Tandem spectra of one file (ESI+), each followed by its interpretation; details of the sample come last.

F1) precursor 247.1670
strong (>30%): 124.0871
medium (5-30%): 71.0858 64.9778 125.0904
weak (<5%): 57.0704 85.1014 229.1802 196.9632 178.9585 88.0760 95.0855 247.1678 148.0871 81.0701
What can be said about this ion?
Ion formula C12H19N6+; adduct and structure open. Retention 266 s.

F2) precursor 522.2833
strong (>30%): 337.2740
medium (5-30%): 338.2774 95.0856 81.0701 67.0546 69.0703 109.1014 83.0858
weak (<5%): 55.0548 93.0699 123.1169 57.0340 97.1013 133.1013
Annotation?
Assigned ions: 337.2740 C21H37O3+, 95.0856 C7H11+, 81.0701 C6H9+, 67.0546 C5H7+. Ion formula C24H45NO9P+; adduct and structure open. Class: Glycerophospholipids. Retention 285 s.

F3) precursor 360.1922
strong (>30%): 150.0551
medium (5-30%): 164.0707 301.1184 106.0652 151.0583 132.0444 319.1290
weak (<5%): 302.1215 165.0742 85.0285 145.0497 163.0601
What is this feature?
Fragments: 301.1184 C16H17N2O4+, 164.0707 C9H10NO2+, 150.0551 C8H8NO2+. Likely formula C19H22N2O4 ([M+NH4]+, ion C19H26N3O4+). Class: Benzene and substituted derivatives. Retention 281 s.
Structure candidates for C19H22N2O4 [M+NH4]+, most likely first: COC(=O)Nc1ccc(Cc2ccc(NC(=O)OC(C)C)cc2)cc1 (in silico): 0.21 | CCCOC(=O)Nc1ccc(Cc2ccc(NC(=O)OC)cc2)cc1: 0.05 | none of these: 0.74

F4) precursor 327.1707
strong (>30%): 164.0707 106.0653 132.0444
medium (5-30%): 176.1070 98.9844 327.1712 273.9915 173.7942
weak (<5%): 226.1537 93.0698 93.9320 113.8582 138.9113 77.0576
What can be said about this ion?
Peaks explained: 164.0707 C9H10NO2+, 132.0444 C8H6NO+, 106.0653 C7H8N+. Likely formula C19H22N2O3 ([M+H]+, ion C19H23N2O3+). Class: Benzene and substituted derivatives. Retention 254 s.
Structure candidates for C19H22N2O3 [M+H]+, most likely first: COC(=O)Nc1ccc(Cc2ccc(NC(=O)C(C)C)cc2)cc1: 0.44 | none of these: 0.56

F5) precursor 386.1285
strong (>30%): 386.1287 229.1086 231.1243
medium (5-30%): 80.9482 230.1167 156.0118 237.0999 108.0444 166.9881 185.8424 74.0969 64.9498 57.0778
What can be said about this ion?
Peaks explained: 231.1243 C12H15N4O+, 229.1086 C12H13N4O+, 156.0118 C6H6NO2S+, 108.0444 C6H6NO+, 74.0969 C4H12N+. Likely formula C18H19N5O3S ([M+H]+, ion C18H20N5O3S+). Class: Benzene and substituted derivatives. Retention 261 s.
Structure candidates for C18H19N5O3S [M+H]+, most likely first: Nc1ccc(S(=O)(=O)Nc2nc3ccccc3nc2N2CCOCC2)cc1: 0.11 | none of these: 0.89

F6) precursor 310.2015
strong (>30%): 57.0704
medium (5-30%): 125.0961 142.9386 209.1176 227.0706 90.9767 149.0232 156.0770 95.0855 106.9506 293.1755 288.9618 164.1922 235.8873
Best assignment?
Fragment formulas: 125.0961 C8H13O+, 57.0704 C4H9+. Ion formula C17H28NO4+; adduct and structure open. Retention 290 s.

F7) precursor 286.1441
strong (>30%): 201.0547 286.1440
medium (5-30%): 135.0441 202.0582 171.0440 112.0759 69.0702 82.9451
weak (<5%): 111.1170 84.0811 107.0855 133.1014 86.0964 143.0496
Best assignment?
Losses: C5H11N (piperidine) to 201.0547. Putatively Piperine (C17H19NO3, [M+H]+): O=C(C=CC=Cc1ccc2c(c1)OCO2)N1CCCCC1. Class: Alkaloids and derivatives. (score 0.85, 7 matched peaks). Retention 266 s.

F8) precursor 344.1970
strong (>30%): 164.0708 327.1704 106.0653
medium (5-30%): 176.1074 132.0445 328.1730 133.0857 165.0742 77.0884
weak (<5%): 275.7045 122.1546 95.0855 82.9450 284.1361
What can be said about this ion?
Main product ions: 327.1704 C19H23N2O3+, 164.0708 C9H10NO2+. Likely formula C19H22N2O3 ([M+NH4]+, ion C19H26N3O3+). Class: Benzene and substituted derivatives. Retention 254 s.
Structure candidates for C19H22N2O3 [M+NH4]+, most likely first: COC(=O)Nc1ccc(Cc2ccc(NC(=O)C(C)C)cc2)cc1: 0.47 | CCCC(=O)Nc1ccc(Cc2ccc(NC(=O)OC)cc2)cc1 (in silico): 0.04 | none of these: 0.49

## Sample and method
Organism: Homo sapiens
Instrument: Q Exactive
Run details: material: human milk
Keywords: Human milk, Breastmilk
